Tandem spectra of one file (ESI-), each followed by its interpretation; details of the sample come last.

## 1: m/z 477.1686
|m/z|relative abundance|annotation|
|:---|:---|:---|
|477.1688|100|C25H30ClO7- (precursor)|
|441.1919|31|C25H29O7-|
|379.1916|12|C24H27O4-|
|202.0788|9||
What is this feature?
Ion formula C25H30ClO7-; adduct and structure open.

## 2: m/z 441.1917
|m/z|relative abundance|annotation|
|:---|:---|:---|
|441.1937|100|C25H29O7- (precursor)|
|397.2016|4|C24H29O5-|
|379.1913|6|C24H27O4-|
|285.1132|9|C17H17O4-|
|213.0920|9|C14H13O2-|
|202.0788|4||
|195.0662|7|C10H11O4-|
Annotation?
Ion formula C25H29O7-; adduct and structure open.

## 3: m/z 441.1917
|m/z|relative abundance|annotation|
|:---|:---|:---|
|441.1917|100|C25H29O7- (precursor)|
|379.1912|7|C24H27O4-|
|285.1127|10|C17H17O4-|
|229.0866|11|C14H13O3-|
|213.0918|33|C14H13O2-|
|195.0658|14|C10H11O4-|
|133.0657|12|C9H9O-|
|125.0607|9|C7H9O2-|
|59.0138|7|C2H3O2-|
What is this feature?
Ion formula C25H29O7-; adduct and structure open.

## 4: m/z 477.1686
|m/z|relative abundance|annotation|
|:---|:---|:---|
|477.1689|100|C25H30ClO7- (precursor)|
|441.1921|30|C25H29O7-|
|423.1817|5|C25H27O6-|
|379.1916|13|C24H27O4-|
|202.0788|5||
|53.0194|5||
Identity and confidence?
Ion formula C25H30ClO7-; adduct and structure open.

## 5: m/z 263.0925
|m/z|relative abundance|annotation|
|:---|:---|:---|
|202.0788|6||
|194.0220|100|C9H6O5-•|
|150.0322|57|C8H6O3-•|
|122.0373|73|C7H6O2-•|
Which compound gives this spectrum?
Likely formula C14H16O5 ([M-H]-, ion C14H15O5-).
Structure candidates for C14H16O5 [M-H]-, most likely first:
  CC(C)=CCOc1c(C)c(O)c2c(c1O)COC2=O (in silico) (8%)
  CC(C)=CCOc1cc2c(c(O)c1C)C(=O)OC2O (in silico) (3%)
  other (89%)

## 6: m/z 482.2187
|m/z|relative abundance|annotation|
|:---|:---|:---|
|482.2159|100|C27H32NO7- (precursor)|
|438.2163|10||
|414.1519|4||
|413.1482|78|C22H23NO7-•|
|352.1193|4|C20H18NO5-|
|344.0775|68|C17H14NO7-|
|261.1244|6||
|220.0616|32|C11H10NO4-|
|202.0788|5||
|193.0869|6|C11H13O3-|
|124.0167|12|C6H4O3-•|
|123.0089|16||
Annotation?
Tentative composition C27H32NO7-.

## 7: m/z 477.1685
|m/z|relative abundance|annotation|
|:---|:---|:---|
|477.1684|84|C25H30ClO7- (precursor)|
|441.1912|100|C25H29O7-|
|379.1905|52|C24H27O4-|
|213.0920|23|C14H13O2-|
|202.0788|43||
What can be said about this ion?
Ion formula C25H30ClO7-; adduct and structure open.

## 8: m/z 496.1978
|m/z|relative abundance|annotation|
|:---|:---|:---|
|496.1996|100|C27H30NO8- (precursor)|
|427.1274|85|C22H21NO8-•|
|358.0568|36|C17H12NO8-|
|314.0672|46|C16H12NO6-|
|202.0788|16||
|190.0510|23|C10H8NO3-|
|123.0089|34||
Which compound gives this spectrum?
Formula only (level 4): C27H31NO8, [M-H]-.

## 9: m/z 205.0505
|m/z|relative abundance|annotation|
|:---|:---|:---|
|205.0507|100|C11H9O4- (precursor)|
|203.0351|5||
|202.0788|4||
|177.0556|7|C10H9O3-|
|163.0399|2|C9H7O3-|
|159.0450|4|C10H7O2-|
What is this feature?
Ion formula C11H9O4-; adduct and structure open.

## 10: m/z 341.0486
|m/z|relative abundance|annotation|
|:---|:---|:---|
|341.0489|100|C18H13O5S- (precursor)|
|313.0543|9|C17H13O4S-|
|285.0591|9|C16H13O3S-|
|202.0788|6||
|156.9966|7|C6H5O3S-|
|108.0218|48|C6H4O2-•|
|79.9574|6||
Which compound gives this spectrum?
Ion formula C18H13O5S-; adduct and structure open.

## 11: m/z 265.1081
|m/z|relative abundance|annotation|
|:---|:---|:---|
|202.0788|9||
|196.0378|100|C9H8O5-•|
|178.0271|20|C9H6O4-•|
|167.0350|14|C8H7O4-|
Annotation?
Likely formula C14H18O5 ([M-H]-, ion C14H17O5-).

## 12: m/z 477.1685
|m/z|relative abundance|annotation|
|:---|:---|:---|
|477.1683|100|C25H30ClO7- (precursor)|
|441.1913|28|C25H29O7-|
|379.1909|12|C24H27O4-|
|202.0788|11||
Best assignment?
Ion formula C25H30ClO7-; adduct and structure open.

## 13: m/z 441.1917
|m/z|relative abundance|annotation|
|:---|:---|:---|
|441.1928|100|C25H29O7- (precursor)|
|397.2019|4|C24H29O5-|
|379.1918|5|C24H27O4-|
|285.1133|8|C17H17O4-|
|213.0921|9|C14H13O2-|
|202.0788|3||
|195.0663|7|C10H11O4-|
What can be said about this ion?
Ion formula C25H29O7-; adduct and structure open.

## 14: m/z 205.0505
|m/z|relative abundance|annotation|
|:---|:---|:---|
|205.0506|100|C11H9O4- (precursor)|
|202.0788|6||
|177.0555|8|C10H9O3-|
|163.0399|9|C9H7O3-|
What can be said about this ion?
Ion formula C11H9O4-; adduct and structure open.

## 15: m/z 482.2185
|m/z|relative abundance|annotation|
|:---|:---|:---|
|482.2165|94|C27H32NO7- (precursor)|
|438.2160|10||
|414.1523|6||
|413.1483|100|C22H23NO7-•|
|344.0774|84|C17H14NO7-|
|261.1247|6||
|220.0616|46|C11H10NO4-|
|202.0788|10||
|193.0869|9|C11H13O3-|
|124.0167|14|C6H4O3-•|
|123.0088|20||
Annotation?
Tentative composition C27H32NO7-.

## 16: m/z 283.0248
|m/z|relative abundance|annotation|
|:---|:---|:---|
|283.0248|100|C15H7O6- (precursor)|
|255.0301|43||
|211.0401|9|C13H7O3-|
|185.0244|11||
What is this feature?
Likely formula C15H8O6 ([M-H]-, ion C15H7O6-).
Structure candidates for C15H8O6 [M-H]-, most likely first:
  Aureol, O=c1oc2cc(O)cc(O)c2c2oc3cc(O)ccc3c12 (28%)
  2,3,6-trihydroxy-[1]benzofuro[3,2-b]chromen-8-one, O=c1cc(O)c2c(c1)oc1cc3cc(O)c(O)cc3oc12 (6%)
  O=Cc1c(=O)ccc2c(O)c3ccc(=O)c(=CO)c3oc12 (5%)
  Lupinalbin A, O=c1c2c(O)cc(O)cc2oc2oc3cc(O)ccc3c12 (4%)
  other (57%)

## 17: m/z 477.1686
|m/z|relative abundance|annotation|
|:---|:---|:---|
|477.1688|100|C25H30ClO7- (precursor)|
|441.1919|25|C25H29O7-|
|379.1913|10|C24H27O4-|
|202.0788|12||
Which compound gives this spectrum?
Ion formula C25H30ClO7-; adduct and structure open.

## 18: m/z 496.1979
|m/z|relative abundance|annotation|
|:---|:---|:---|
|496.1995|100|C27H30NO8- (precursor)|
|427.1270|84|C22H21NO8-•|
|366.1345|12|C21H20NO5-|
|358.0565|37|C17H12NO8-|
|314.0670|49|C16H12NO6-|
|202.0788|12||
|190.0508|22|C10H8NO3-|
|123.0088|33||
Annotation?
Best formula C27H31NO8 as [M-H]-; not identified further.
